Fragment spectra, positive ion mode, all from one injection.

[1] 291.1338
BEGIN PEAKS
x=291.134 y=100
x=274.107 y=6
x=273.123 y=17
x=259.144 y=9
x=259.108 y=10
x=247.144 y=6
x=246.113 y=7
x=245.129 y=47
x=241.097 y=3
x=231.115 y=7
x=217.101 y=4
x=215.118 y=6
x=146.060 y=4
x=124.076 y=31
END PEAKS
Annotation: Composition C15H19N2O4+; not identified further. (p = 1.00). Eluted at 4.0 min.
Peak assignments: m/z 124.076 C7H10NO+ | m/z 146.060 C9H8NO+ | m/z 215.118 C13H15N2O+ (loss of C2H4O3) | m/z 241.097 C14H13N2O2+ (loss of CH6O2) | m/z 245.129 C14H17N2O2+ (loss of CH2O2) | m/z 246.113 C14H16NO3+ (loss of CH3NO) | m/z 247.144 C14H19N2O2+ (loss of CO2) | m/z 259.108 C14H15N2O3+ (loss of CH4O) | m/z 291.134 C15H19N2O4+ (precursor)

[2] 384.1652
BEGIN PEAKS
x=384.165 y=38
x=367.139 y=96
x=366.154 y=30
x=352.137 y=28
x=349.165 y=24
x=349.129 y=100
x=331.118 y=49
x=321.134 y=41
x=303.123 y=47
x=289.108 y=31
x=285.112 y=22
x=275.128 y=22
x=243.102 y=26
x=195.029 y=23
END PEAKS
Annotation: Composition C18H26NO8+; not identified further. (p = 1.00). Eluted at 4.2 min.
Peak assignments: m/z 195.029 C9H7O5+ | m/z 243.102 C15H15O3+ | m/z 275.128 C16H19O4+ | m/z 285.112 C17H17O4+ (loss of CH9NO4) | m/z 289.108 C16H17O5+ (loss of C2H9NO3) | m/z 303.123 C17H19O5+ (loss of CH7NO3) | m/z 321.134 C17H21O6+ (loss of CH5NO2) | m/z 331.118 C18H19O6+ (loss of 2 H2O + NH3) | m/z 349.129 C18H21O7+ (loss of H2O + NH3) | m/z 367.139 C18H23O8+ (loss of NH3) | m/z 384.165 C18H26NO8+ (precursor)

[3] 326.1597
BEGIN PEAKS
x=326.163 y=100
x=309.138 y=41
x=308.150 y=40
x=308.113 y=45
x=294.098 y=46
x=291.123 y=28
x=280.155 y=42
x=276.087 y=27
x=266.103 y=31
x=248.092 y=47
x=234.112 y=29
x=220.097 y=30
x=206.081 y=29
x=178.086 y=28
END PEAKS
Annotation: Ion C16H24NO6+, likely [M+H]+ of C16H23NO6; structure open. Class: Carboxylic acids and derivatives. (p = 0.93). Eluted at 4.2 min.
Peak assignments: m/z 178.086 C10H12NO2+ | m/z 206.081 C11H12NO3+ | m/z 220.097 C12H14NO3+ | m/z 234.112 C13H16NO3+ (loss of C3H8O3) | m/z 248.092 C13H14NO4+ (loss of C3H10O2) | m/z 266.103 C13H16NO5+ (loss of C3H8O) | m/z 280.155 C15H22NO4+ (loss of CH2O2) | m/z 291.123 C16H19O5+ (loss of H2O + NH3) | m/z 308.150 C16H22NO5+ (loss of H2O) | m/z 326.163 C16H24NO6+ (precursor)

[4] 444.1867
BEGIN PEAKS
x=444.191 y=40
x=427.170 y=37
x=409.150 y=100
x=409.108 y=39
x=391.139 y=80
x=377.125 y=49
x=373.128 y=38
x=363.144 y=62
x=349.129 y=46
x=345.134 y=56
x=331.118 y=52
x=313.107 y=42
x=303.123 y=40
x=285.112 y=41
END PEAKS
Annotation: Ion C20H30NO10+, likely [M+NH4]+ of C20H26O10; structure open. (p = 0.95). Eluted at 4.2 min.
Peak assignments: m/z 285.112 C17H17O4+ | m/z 345.134 C19H21O6+ (loss of CH9NO4) | m/z 349.129 C18H21O7+ (loss of C2H9NO3) | m/z 363.144 C19H23O7+ (loss of CH7NO3) | m/z 373.128 C20H21O7+ (loss of H9NO3) | m/z 377.125 C19H21O8+ (loss of CH9NO2) | m/z 391.139 C20H23O8+ (loss of 2 H2O + NH3) | m/z 409.150 C20H25O9+ (loss of H2O + NH3) | m/z 444.191 C20H30NO10+ (precursor)

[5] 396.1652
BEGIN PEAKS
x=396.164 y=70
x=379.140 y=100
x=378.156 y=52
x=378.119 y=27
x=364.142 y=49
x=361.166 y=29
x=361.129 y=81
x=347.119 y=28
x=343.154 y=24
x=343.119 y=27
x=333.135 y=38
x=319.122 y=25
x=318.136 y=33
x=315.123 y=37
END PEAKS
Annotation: Composition C19H26NO8+; not identified further. (p = 1.00). Eluted at 4.2 min.
Peak assignments: m/z 315.123 C18H19O5+ (loss of CH7NO3) | m/z 318.136 C17H20NO5+ (loss of C2H6O3) | m/z 333.135 C18H21O6+ (loss of CH5NO2) | m/z 343.119 C19H19O6+ (loss of 2 H2O + NH3) | m/z 361.129 C19H21O7+ (loss of H2O + NH3) | m/z 378.156 C19H24NO7+ (loss of H2O) | m/z 379.140 C19H23O8+ (loss of NH3) | m/z 396.164 C19H26NO8+ (precursor)

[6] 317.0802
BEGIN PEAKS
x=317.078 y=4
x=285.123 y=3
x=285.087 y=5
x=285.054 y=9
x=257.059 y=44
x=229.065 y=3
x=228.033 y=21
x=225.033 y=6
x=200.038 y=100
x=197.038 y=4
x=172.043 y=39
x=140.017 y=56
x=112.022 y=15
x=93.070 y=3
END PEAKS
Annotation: Ion C12H17N2O6S+, likely [M+H]+ of C12H16N2O6S; structure open. Class: Carboxylic acids and derivatives. (p = 0.97). Eluted at 4.2 min.
Candidates for C12H16N2O6S [M+H]+, with the chance of each: COC(=O)CNC(=O)C1CSC2(C(=O)OC)CCC(=O)N12 (in silico): 0.11 | not listed: 0.89
Peak assignments: m/z 112.022 C5H6NS+ | m/z 140.017 C6H6NOS+ | m/z 172.043 C7H10NO2S+ | m/z 197.038 C8H9N2O2S+ | m/z 200.038 C8H10NO3S+ | m/z 225.033 C9H9N2O3S+ (loss of C3H8O3) | m/z 228.033 C9H10NO4S+ (loss of C3H7NO2) | m/z 257.059 C10H13N2O4S+ (loss of C2H4O2) | m/z 285.054 C11H13N2O5S+ (loss of CH4O) | m/z 317.078 C12H17N2O6S+ (precursor)

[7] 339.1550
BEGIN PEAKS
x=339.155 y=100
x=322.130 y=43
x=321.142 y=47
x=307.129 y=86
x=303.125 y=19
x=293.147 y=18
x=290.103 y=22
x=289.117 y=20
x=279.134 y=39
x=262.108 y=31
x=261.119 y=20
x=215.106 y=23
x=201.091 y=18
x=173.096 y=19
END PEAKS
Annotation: Composition C16H23N2O6+; not identified further. (p = 0.98). Eluted at 4.2 min.
Peak assignments: m/z 173.096 C12H13O+ | m/z 262.108 C14H16NO4+ (loss of C2H7NO2) | m/z 279.134 C14H19N2O4+ (loss of C2H4O2) | m/z 290.103 C15H16NO5+ (loss of CH7NO) | m/z 307.129 C15H19N2O5+ (loss of CH4O) | m/z 322.130 C16H20NO6+ (loss of NH3) | m/z 339.155 C16H23N2O6+ (precursor)

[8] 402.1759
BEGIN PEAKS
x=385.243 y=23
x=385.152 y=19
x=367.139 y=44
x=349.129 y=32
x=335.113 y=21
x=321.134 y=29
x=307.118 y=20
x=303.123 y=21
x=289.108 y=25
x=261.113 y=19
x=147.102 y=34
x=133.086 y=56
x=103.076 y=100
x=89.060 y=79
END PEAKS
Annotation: Ion C18H28NO9+, likely [M+NH4]+ of C18H24O9; structure open. (p = 0.97). Eluted at 4.2 min.
Peak assignments: m/z 89.060 C4H9O2+ | m/z 103.076 C5H11O2+ | m/z 133.086 C6H13O3+ | m/z 147.102 C7H15O3+ | m/z 261.113 C15H17O4+ | m/z 289.108 C16H17O5+ | m/z 303.123 C17H19O5+ (loss of CH9NO4) | m/z 307.118 C16H19O6+ (loss of C2H9NO3) | m/z 321.134 C17H21O6+ (loss of CH7NO3) | m/z 335.113 C17H19O7+ (loss of CH9NO2) | m/z 349.129 C18H21O7+ (loss of 2 H2O + NH3) | m/z 367.139 C18H23O8+ (loss of H2O + NH3)

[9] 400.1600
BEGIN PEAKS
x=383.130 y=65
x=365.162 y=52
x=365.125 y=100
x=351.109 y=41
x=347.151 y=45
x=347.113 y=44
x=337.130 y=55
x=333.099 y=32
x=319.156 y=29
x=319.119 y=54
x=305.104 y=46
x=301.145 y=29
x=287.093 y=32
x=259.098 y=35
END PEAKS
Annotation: Ion C18H26NO9+, likely [M+NH4]+ of C18H22O9; structure open. (p = 0.99). Eluted at 4.3 min.
Peak assignments: m/z 259.098 C15H15O4+ | m/z 287.093 C16H15O5+ | m/z 305.104 C16H17O6+ (loss of C2H9NO3) | m/z 319.119 C17H19O6+ (loss of CH7NO3) | m/z 337.130 C17H21O7+ (loss of CH5NO2) | m/z 347.113 C18H19O7+ (loss of 2 H2O + NH3) | m/z 351.109 C17H19O8+ (loss of CH7NO) | m/z 365.125 C18H21O8+ (loss of H2O + NH3)

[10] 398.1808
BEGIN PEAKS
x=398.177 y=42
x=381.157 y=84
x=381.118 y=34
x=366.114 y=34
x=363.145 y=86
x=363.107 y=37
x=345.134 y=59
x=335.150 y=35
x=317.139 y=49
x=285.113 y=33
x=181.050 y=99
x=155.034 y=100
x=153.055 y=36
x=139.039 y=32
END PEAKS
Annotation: Composition C19H28NO8+; not identified further. (p = 1.00). Eluted at 4.3 min.
Peak assignments: m/z 139.039 C7H7O3+ | m/z 153.055 C8H9O3+ | m/z 155.034 C7H7O4+ | m/z 181.050 C9H9O4+ | m/z 285.113 C17H17O4+ | m/z 317.139 C18H21O5+ (loss of CH7NO3) | m/z 335.150 C18H23O6+ (loss of CH5NO2) | m/z 345.134 C19H21O6+ (loss of 2 H2O + NH3) | m/z 363.145 C19H23O7+ (loss of H2O + NH3)

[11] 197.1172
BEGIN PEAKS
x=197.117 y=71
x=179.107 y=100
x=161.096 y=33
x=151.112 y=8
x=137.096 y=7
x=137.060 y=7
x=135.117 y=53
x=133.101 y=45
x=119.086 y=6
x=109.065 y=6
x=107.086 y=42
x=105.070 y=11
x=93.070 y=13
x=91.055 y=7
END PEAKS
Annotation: C11H16O3, seen as [M+H]+. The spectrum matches Loliolide, CC1(C)CC(O)CC2(C)OC(=O)C=C12 (MSI level 2). Class: Organoheterocyclic compounds / Benzofurans. Eluted at 4.4 min.
Peak assignments: m/z 91.055 C7H7+ | m/z 93.070 C7H9+ | m/z 105.070 C8H9+ (loss of C3H8O3) | m/z 107.086 C8H11+ (loss of C3H6O3) | m/z 109.065 C7H9O+ (loss of C4H8O2) | m/z 119.086 C9H11+ (loss of C2H6O3) | m/z 133.101 C10H13+ (loss of CH2O2 + H2O) | m/z 135.117 C10H15+ (loss of CH2O3) | m/z 137.060 C8H9O2+ (loss of C3H8O) | m/z 137.096 C9H13O+ (loss of C2H4O2) | m/z 151.112 C10H15O+ (loss of CH2O2) | m/z 161.096 C11H13O+ (loss of 2 H2O) | m/z 179.107 C11H15O2+ (loss of H2O) | m/z 197.117 C11H17O3+ (precursor)

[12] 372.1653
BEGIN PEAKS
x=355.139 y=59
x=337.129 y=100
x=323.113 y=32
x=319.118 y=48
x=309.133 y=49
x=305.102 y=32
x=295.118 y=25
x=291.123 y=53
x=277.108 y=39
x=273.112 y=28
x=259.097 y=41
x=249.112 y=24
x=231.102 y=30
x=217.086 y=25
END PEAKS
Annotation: Ion C17H26NO8+, likely [M+NH4]+ of C17H22O8; structure open. (p = 0.97). Eluted at 4.4 min.
Peak assignments: m/z 231.102 C14H15O3+ | m/z 249.112 C14H17O4+ | m/z 259.097 C15H15O4+ | m/z 273.112 C16H17O4+ (loss of CH9NO4) | m/z 277.108 C15H17O5+ (loss of C2H9NO3) | m/z 291.123 C16H19O5+ (loss of CH7NO3) | m/z 295.118 C15H19O6+ (loss of C2H7NO2) | m/z 305.102 C16H17O6+ (loss of CH9NO2) | m/z 309.133 C16H21O6+ (loss of CH5NO2) | m/z 319.118 C17H19O6+ (loss of 2 H2O + NH3) | m/z 323.113 C16H19O7+ (loss of CH7NO) | m/z 337.129 C17H21O7+ (loss of H2O + NH3) | m/z 355.139 C17H23O8+ (loss of NH3)

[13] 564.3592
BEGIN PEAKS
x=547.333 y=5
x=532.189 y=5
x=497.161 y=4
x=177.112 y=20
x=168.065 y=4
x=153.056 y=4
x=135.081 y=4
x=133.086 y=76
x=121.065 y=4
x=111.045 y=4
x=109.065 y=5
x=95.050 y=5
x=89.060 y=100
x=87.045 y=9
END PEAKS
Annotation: dodecaethylene glycol, OCCOCCOCCOCCOCCOCCOCCOCCOCCOCCOCCOCCO; C24H50O13, [M+NH4]+. No standard was run. Class: Organooxygen compounds. (p = 0.92). Eluted at 4.5 min.
Candidates for C24H50O13 [M+NH4]+, with the chance of each: dodecaethylene glycol, OCCOCCOCCOCCOCCOCCOCCOCCOCCOCCOCCOCCO: 0.92 | not listed: 0.08
Peak assignments: m/z 87.045 C4H7O2+ | m/z 89.060 C4H9O2+ from *CCOCCO | m/z 95.050 C6H7O+ | m/z 109.065 C7H9O+ | m/z 133.086 C6H13O3+ from *CCOCCOCCO | m/z 177.112 C8H17O4+ from *CCOCCOCCOCCO | m/z 547.333 C24H51O13+ (loss of NH3)

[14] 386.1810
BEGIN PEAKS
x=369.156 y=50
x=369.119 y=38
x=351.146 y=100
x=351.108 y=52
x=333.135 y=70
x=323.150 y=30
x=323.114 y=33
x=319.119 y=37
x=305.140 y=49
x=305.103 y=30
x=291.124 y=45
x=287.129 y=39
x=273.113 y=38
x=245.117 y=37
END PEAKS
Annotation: Ion C18H28NO8+, likely [M+NH4]+ of C18H24O8; structure open. (p = 0.98). Eluted at 4.5 min.
Peak assignments: m/z 245.117 C15H17O3+ | m/z 273.113 C16H17O4+ | m/z 287.129 C17H19O4+ (loss of CH9NO4) | m/z 291.124 C16H19O5+ (loss of C2H9NO3) | m/z 305.103 C16H17O6+ (loss of C2H11NO2) | m/z 305.140 C17H21O5+ (loss of CH7NO3) | m/z 319.119 C17H19O6+ (loss of CH9NO2) | m/z 323.114 C16H19O7+ (loss of C2H9NO) | m/z 323.150 C17H23O6+ (loss of CH5NO2) | m/z 333.135 C18H21O6+ (loss of 2 H2O + NH3) | m/z 351.146 C18H23O7+ (loss of H2O + NH3) | m/z 369.156 C18H25O8+ (loss of NH3)

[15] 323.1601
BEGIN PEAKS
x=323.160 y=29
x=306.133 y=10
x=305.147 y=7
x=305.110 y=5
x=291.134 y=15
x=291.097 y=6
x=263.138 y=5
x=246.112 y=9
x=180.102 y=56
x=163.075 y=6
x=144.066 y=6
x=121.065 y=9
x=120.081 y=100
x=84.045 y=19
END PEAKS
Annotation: Ion C16H23N2O5+, likely [M+H]+ of C16H22N2O5; structure open. Class: Carboxylic acids and derivatives. (p = 0.96). Eluted at 4.5 min.
Candidates for C16H22N2O5 [M+H]+, with the chance of each: COC(=O)C(N)CCC(=O)NC(Cc1ccccc1)C(=O)OC (in silico): 0.19 | not listed: 0.81
Peak assignments: m/z 84.045 C4H6NO+ | m/z 120.081 C8H10N+ | m/z 121.065 C8H9O+ | m/z 144.066 C6H10NO3+ | m/z 163.075 C10H11O2+ | m/z 180.102 C10H14NO2+ | m/z 246.112 C14H16NO3+ (loss of C2H7NO2) | m/z 323.160 C16H23N2O5+ (precursor)

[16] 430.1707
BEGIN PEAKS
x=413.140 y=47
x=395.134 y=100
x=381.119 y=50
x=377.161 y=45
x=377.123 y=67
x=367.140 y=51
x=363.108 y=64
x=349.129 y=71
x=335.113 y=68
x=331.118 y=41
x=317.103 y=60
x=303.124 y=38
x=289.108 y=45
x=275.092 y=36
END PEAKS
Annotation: Ion C19H28NO10+, likely [M+NH4]+ of C19H24O10; structure open. (p = 0.98). Eluted at 4.5 min.
Peak assignments: m/z 289.108 C16H17O5+ | m/z 303.124 C17H19O5+ | m/z 317.103 C17H17O6+ | m/z 331.118 C18H19O6+ (loss of CH9NO4) | m/z 335.113 C17H19O7+ (loss of C2H9NO3) | m/z 349.129 C18H21O7+ (loss of CH7NO3) | m/z 363.108 C18H19O8+ (loss of CH9NO2) | m/z 367.140 C18H23O8+ (loss of CH5NO2) | m/z 381.119 C18H21O9+ (loss of CH7NO) | m/z 395.134 C19H23O9+ (loss of H2O + NH3)

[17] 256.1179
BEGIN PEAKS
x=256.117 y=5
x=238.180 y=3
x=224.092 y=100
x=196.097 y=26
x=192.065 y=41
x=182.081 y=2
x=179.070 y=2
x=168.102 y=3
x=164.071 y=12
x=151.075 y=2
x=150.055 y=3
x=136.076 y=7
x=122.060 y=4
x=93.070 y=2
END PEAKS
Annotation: Ion C12H18NO5+, likely [M+H]+ of C12H17NO5; structure open. (p = 0.94). Eluted at 4.7 min.
Candidates for C12H17NO5 [M+H]+, with the chance of each: COC(=O)CCC1(C)C=C(CC(=O)OC)NC1=O: 0.08 | COC(=O)C=C1CNC(=O)C1(C)CCC(=O)OC: 0.06 | COC(=O)CCC1C(=O)NC2(C)OC(=O)CC12C: 0.04 | not listed: 0.82
Peak assignments: m/z 122.060 C7H8NO+ | m/z 136.076 C8H10NO+ | m/z 164.071 C9H10NO2+ (loss of C3H8O3) | m/z 192.065 C10H10NO3+ (loss of C2H8O2) | m/z 196.097 C10H14NO3+ (loss of C2H4O2) | m/z 224.092 C11H14NO4+ (loss of CH4O) | m/z 256.117 C12H18NO5+ (precursor)

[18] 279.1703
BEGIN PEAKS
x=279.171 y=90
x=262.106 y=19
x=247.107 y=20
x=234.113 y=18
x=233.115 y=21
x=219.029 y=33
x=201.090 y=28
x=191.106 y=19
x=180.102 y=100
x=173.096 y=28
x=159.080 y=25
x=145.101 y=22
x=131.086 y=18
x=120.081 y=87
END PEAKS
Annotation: Ion C15H23N2O3+, likely [M+H]+ of C15H22N2O3; structure open. Class: Carboxylic acids and derivatives. (p = 0.94). Eluted at 4.7 min.
Peak assignments: m/z 120.081 C8H10N+ | m/z 131.086 C10H11+ | m/z 145.101 C11H13+ | m/z 159.080 C11H11O+ | m/z 173.096 C12H13O+ | m/z 180.102 C10H14NO2+ (loss of C5H9NO) | m/z 234.113 C13H16NO3+ (loss of C2H7N) | m/z 279.171 C15H23N2O3+ (precursor)

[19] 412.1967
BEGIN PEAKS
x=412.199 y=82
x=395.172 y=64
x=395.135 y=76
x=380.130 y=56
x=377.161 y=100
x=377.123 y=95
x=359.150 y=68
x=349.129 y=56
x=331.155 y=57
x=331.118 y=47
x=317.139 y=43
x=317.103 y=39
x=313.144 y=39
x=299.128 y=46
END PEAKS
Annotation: Ion C20H30NO8+, likely [M+NH4]+ of C20H26O8; structure open. (p = 0.96). Eluted at 4.7 min.
Peak assignments: m/z 299.128 C18H19O4+ | m/z 313.144 C19H21O4+ (loss of CH9NO4) | m/z 317.103 C17H17O6+ (loss of C3H13NO2) | m/z 317.139 C18H21O5+ (loss of C2H9NO3) | m/z 331.118 C18H19O6+ (loss of C2H11NO2) | m/z 331.155 C19H23O5+ (loss of CH7NO3) | m/z 349.129 C18H21O7+ (loss of C2H9NO) | m/z 359.150 C20H23O6+ (loss of 2 H2O + NH3) | m/z 377.161 C20H25O7+ (loss of H2O + NH3) | m/z 395.172 C20H27O8+ (loss of NH3) | m/z 412.199 C20H30NO8+ (precursor)

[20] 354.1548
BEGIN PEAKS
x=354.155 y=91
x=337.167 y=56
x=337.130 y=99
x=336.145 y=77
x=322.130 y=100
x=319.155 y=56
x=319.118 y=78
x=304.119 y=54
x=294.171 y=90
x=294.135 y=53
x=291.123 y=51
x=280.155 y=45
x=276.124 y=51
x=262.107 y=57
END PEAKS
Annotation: Composition C17H24NO7+; not identified further. (p = 1.00). Eluted at 4.8 min.
Peak assignments: m/z 276.124 C15H18NO4+ (loss of C2H6O3) | m/z 280.155 C15H22NO4+ (loss of C2H2O3) | m/z 291.123 C16H19O5+ (loss of CH5NO2) | m/z 294.135 C15H20NO5+ (loss of C2H4O2) | m/z 304.119 C16H18NO5+ (loss of CH6O2) | m/z 319.118 C17H19O6+ (loss of H2O + NH3) | m/z 322.130 C16H20NO6+ (loss of CH4O) | m/z 336.145 C17H22NO6+ (loss of H2O) | m/z 337.130 C17H21O7+ (loss of NH3) | m/z 354.155 C17H24NO7+ (precursor)

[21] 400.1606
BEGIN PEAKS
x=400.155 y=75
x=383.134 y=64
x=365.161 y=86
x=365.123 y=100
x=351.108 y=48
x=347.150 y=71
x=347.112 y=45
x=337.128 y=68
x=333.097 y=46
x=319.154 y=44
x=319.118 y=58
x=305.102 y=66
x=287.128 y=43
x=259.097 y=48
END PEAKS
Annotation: Unassigned. Eluted at 4.8 min.

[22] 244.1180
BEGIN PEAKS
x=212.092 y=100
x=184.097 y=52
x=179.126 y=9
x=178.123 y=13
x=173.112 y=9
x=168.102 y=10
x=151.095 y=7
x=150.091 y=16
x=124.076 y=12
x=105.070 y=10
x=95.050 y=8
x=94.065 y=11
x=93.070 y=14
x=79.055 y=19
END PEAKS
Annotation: Ion C11H18NO5+, likely [M+H]+ of C11H17NO5; structure open. (p = 0.94). Eluted at 4.8 min.
Peak assignments: m/z 79.055 C6H7+ | m/z 93.070 C7H9+ | m/z 94.065 C6H8N+ | m/z 95.050 C6H7O+ | m/z 105.070 C8H9+ | m/z 124.076 C7H10NO+ | m/z 150.091 C9H12NO+ (loss of C2H6O4) | m/z 168.102 C9H14NO2+ (loss of C2H4O3) | m/z 184.097 C9H14NO3+ (loss of C2H4O2) | m/z 212.092 C10H14NO4+ (loss of CH4O)

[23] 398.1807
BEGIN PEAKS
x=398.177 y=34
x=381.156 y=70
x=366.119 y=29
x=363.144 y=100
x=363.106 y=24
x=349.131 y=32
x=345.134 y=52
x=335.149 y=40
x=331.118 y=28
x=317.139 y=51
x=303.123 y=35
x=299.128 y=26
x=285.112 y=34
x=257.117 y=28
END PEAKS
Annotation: Composition C19H28NO8+; not identified further. (p = 1.00). Eluted at 4.8 min.
Peak assignments: m/z 257.117 C16H17O3+ | m/z 285.112 C17H17O4+ | m/z 299.128 C18H19O4+ (loss of CH9NO4) | m/z 303.123 C17H19O5+ (loss of C2H9NO3) | m/z 317.139 C18H21O5+ (loss of CH7NO3) | m/z 331.118 C18H19O6+ (loss of CH9NO2) | m/z 335.149 C18H23O6+ (loss of CH5NO2) | m/z 345.134 C19H21O6+ (loss of 2 H2O + NH3) | m/z 363.144 C19H23O7+ (loss of H2O + NH3) | m/z 381.156 C19H25O8+ (loss of NH3)

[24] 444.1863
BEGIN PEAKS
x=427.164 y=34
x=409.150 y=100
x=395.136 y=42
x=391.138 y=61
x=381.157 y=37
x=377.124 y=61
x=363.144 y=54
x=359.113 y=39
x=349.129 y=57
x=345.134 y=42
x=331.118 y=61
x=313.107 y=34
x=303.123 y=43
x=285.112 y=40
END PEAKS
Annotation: Ion C20H30NO10+, likely [M+NH4]+ of C20H26O10; structure open. (p = 0.96). Eluted at 4.8 min.
Peak assignments: m/z 285.112 C17H17O4+ | m/z 303.123 C17H19O5+ | m/z 313.107 C18H17O5+ | m/z 331.118 C18H19O6+ | m/z 345.134 C19H21O6+ (loss of CH9NO4) | m/z 349.129 C18H21O7+ (loss of C2H9NO3) | m/z 363.144 C19H23O7+ (loss of CH7NO3) | m/z 377.124 C19H21O8+ (loss of CH9NO2) | m/z 409.150 C20H25O9+ (loss of H2O + NH3)

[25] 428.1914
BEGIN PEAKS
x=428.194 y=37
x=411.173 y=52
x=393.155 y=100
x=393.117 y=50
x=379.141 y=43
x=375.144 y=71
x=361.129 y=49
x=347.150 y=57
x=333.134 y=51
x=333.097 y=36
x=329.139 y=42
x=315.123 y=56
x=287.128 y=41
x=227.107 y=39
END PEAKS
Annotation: Ion C20H30NO9+, likely [M+NH4]+ of C20H26O9; structure open. (p = 0.97). Eluted at 4.8 min.
Peak assignments: m/z 227.107 C15H15O2+ | m/z 287.128 C17H19O4+ | m/z 315.123 C18H19O5+ | m/z 329.139 C19H21O5+ (loss of CH9NO4) | m/z 333.134 C18H21O6+ (loss of C2H9NO3) | m/z 347.150 C19H23O6+ (loss of CH7NO3) | m/z 361.129 C19H21O7+ (loss of CH9NO2) | m/z 375.144 C20H23O7+ (loss of 2 H2O + NH3) | m/z 379.141 C19H23O8+ (loss of CH7NO) | m/z 393.155 C20H25O8+ (loss of H2O + NH3) | m/z 428.194 C20H30NO9+ (precursor)

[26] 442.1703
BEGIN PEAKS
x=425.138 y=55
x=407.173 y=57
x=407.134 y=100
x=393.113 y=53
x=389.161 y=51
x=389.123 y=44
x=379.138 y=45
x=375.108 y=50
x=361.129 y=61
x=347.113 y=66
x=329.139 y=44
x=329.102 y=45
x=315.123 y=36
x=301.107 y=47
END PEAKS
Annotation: Ion C20H28NO10+, likely [M+NH4]+ of C20H24O10; structure open. (p = 0.97). Eluted at 4.9 min.
Peak assignments: m/z 301.107 C17H17O5+ | m/z 315.123 C18H19O5+ | m/z 329.139 C19H21O5+ | m/z 347.113 C18H19O7+ (loss of C2H9NO3) | m/z 361.129 C19H21O7+ (loss of CH7NO3) | m/z 375.108 C19H19O8+ (loss of CH9NO2) | m/z 407.134 C20H23O9+ (loss of H2O + NH3)

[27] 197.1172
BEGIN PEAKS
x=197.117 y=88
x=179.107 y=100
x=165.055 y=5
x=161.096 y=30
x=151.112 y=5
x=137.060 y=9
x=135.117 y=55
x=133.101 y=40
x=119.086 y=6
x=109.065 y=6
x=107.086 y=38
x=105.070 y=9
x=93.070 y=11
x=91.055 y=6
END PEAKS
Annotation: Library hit: Loliolide; C11H16O3; [M+H]+; CC1(C)CC(O)CC2(C)OC(=O)C=C12. Compound class: Organoheterocyclic compounds / Benzofurans. Eluted at 4.9 min.
Peak assignments: m/z 91.055 C7H7+ | m/z 93.070 C7H9+ | m/z 105.070 C8H9+ (loss of C3H8O3) | m/z 107.086 C8H11+ (loss of C3H6O3) | m/z 109.065 C7H9O+ (loss of C4H8O2) | m/z 119.086 C9H11+ (loss of C2H6O3) | m/z 133.101 C10H13+ (loss of CH2O2 + H2O) | m/z 135.117 C10H15+ (loss of CH2O3) | m/z 137.060 C8H9O2+ (loss of C3H8O) | m/z 151.112 C10H15O+ (loss of CH2O2) | m/z 161.096 C11H13O+ (loss of 2 H2O) | m/z 179.107 C11H15O2+ (loss of H2O) | m/z 197.117 C11H17O3+ (precursor)

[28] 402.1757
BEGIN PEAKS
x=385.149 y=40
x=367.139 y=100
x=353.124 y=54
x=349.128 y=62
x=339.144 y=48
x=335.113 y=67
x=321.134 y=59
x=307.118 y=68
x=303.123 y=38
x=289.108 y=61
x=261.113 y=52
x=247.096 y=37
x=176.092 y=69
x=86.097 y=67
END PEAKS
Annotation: Composition C18H28NO9+; not identified further. (p = 1.00). Eluted at 4.9 min.
Peak assignments: m/z 176.092 C7H14NO4+ | m/z 261.113 C15H17O4+ | m/z 289.108 C16H17O5+ | m/z 303.123 C17H19O5+ (loss of CH9NO4) | m/z 307.118 C16H19O6+ (loss of C2H9NO3) | m/z 321.134 C17H21O6+ (loss of CH7NO3) | m/z 335.113 C17H19O7+ (loss of CH9NO2) | m/z 339.144 C17H23O7+ (loss of CH5NO2) | m/z 349.128 C18H21O7+ (loss of 2 H2O + NH3) | m/z 353.124 C17H21O8+ (loss of CH7NO) | m/z 367.139 C18H23O8+ (loss of H2O + NH3)

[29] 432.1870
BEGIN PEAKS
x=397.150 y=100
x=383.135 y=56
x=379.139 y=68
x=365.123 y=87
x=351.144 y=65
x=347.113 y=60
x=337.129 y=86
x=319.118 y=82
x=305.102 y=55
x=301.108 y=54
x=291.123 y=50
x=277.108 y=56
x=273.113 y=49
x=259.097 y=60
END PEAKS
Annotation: Ion C19H30NO10+, likely [M+NH4]+ of C19H26O10; structure open. (p = 0.93). Eluted at 4.9 min.
Peak assignments: m/z 273.113 C16H17O4+ | m/z 291.123 C16H19O5+ | m/z 301.108 C17H17O5+ | m/z 305.102 C16H17O6+ | m/z 319.118 C17H19O6+ | m/z 337.129 C17H21O7+ (loss of C2H9NO3) | m/z 347.113 C18H19O7+ (loss of CH11NO3) | m/z 351.144 C18H23O7+ (loss of CH7NO3) | m/z 365.123 C18H21O8+ (loss of CH9NO2) | m/z 379.139 C19H23O8+ (loss of 2 H2O + NH3) | m/z 383.135 C18H23O9+ (loss of CH7NO) | m/z 397.150 C19H25O9+ (loss of H2O + NH3)

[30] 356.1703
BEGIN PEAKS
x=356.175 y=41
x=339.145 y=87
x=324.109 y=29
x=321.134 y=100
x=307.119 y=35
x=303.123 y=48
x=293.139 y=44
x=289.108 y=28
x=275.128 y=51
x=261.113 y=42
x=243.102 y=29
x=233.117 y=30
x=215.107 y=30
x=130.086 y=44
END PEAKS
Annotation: Composition C17H26NO7+; not identified further. (p = 1.00). Eluted at 4.9 min.
Peak assignments: m/z 215.107 C14H15O2+ | m/z 233.117 C14H17O3+ | m/z 243.102 C15H15O3+ | m/z 261.113 C15H17O4+ (loss of C2H9NO3) | m/z 275.128 C16H19O4+ (loss of CH7NO3) | m/z 289.108 C16H17O5+ (loss of CH9NO2) | m/z 293.139 C16H21O5+ (loss of CH5NO2) | m/z 303.123 C17H19O5+ (loss of 2 H2O + NH3) | m/z 307.119 C16H19O6+ (loss of CH7NO) | m/z 321.134 C17H21O6+ (loss of H2O + NH3) | m/z 339.145 C17H23O7+ (loss of NH3) | m/z 356.175 C17H26NO7+ (precursor)

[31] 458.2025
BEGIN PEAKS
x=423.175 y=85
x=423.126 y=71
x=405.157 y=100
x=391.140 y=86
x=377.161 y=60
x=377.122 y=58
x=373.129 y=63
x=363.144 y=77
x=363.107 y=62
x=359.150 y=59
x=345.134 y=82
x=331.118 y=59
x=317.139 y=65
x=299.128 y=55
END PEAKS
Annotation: Ion C21H32NO10+, likely [M+NH4]+ of C21H28O10; structure open. (p = 0.93). Eluted at 5.0 min.
Peak assignments: m/z 299.128 C18H19O4+ | m/z 317.139 C18H21O5+ | m/z 331.118 C18H19O6+ | m/z 345.134 C19H21O6+ | m/z 359.150 C20H23O6+ (loss of CH9NO4) | m/z 363.144 C19H23O7+ (loss of C2H9NO3) | m/z 373.129 C20H21O7+ (loss of CH11NO3) | m/z 377.161 C20H25O7+ (loss of CH7NO3) | m/z 391.140 C20H23O8+ (loss of CH9NO2) | m/z 405.157 C21H25O8+ (loss of 2 H2O + NH3)

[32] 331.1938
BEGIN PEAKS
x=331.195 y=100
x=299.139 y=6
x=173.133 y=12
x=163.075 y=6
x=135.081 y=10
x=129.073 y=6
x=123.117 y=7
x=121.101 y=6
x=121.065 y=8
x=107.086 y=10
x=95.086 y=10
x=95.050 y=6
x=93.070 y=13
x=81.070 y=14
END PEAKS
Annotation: Ion C17H31O4S+; neutral C17H30O4S, RDBE 3; structure open. Eluted at 5.0 min.
Peak assignments: m/z 81.070 C6H9+ | m/z 93.070 C7H9+ | m/z 95.050 C6H7O+ | m/z 95.086 C7H11+ | m/z 107.086 C8H11+ | m/z 121.065 C8H9O+ | m/z 121.101 C9H13+ | m/z 123.117 C9H15+ | m/z 129.073 C7H13S+ | m/z 135.081 C9H11O+ | m/z 163.075 C10H11O2+ | m/z 173.133 C13H17+ | m/z 331.195 C17H31O4S+ (precursor)

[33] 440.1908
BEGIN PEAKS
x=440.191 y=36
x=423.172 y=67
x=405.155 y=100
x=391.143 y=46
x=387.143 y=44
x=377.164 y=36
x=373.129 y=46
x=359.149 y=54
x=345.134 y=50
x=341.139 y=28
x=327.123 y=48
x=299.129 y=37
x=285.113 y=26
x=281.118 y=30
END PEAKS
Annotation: Ion C21H30NO9+, likely [M+NH4]+ of C21H26O9; structure open. (p = 0.92). Eluted at 5.1 min.
Peak assignments: m/z 281.118 C18H17O3+ | m/z 299.129 C18H19O4+ | m/z 327.123 C19H19O5+ | m/z 341.139 C20H21O5+ (loss of CH9NO4) | m/z 345.134 C19H21O6+ (loss of C2H9NO3) | m/z 359.149 C20H23O6+ (loss of CH7NO3) | m/z 373.129 C20H21O7+ (loss of CH9NO2) | m/z 405.155 C21H25O8+ (loss of H2O + NH3) | m/z 440.191 C21H30NO9+ (precursor)

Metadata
Source given for the study: environmental samples
Acquired on: Q Exactive
Extract: solid-phase extraction, PPL cartridge
Setting: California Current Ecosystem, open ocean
Material: seawater dissolved organic matter
Dataset: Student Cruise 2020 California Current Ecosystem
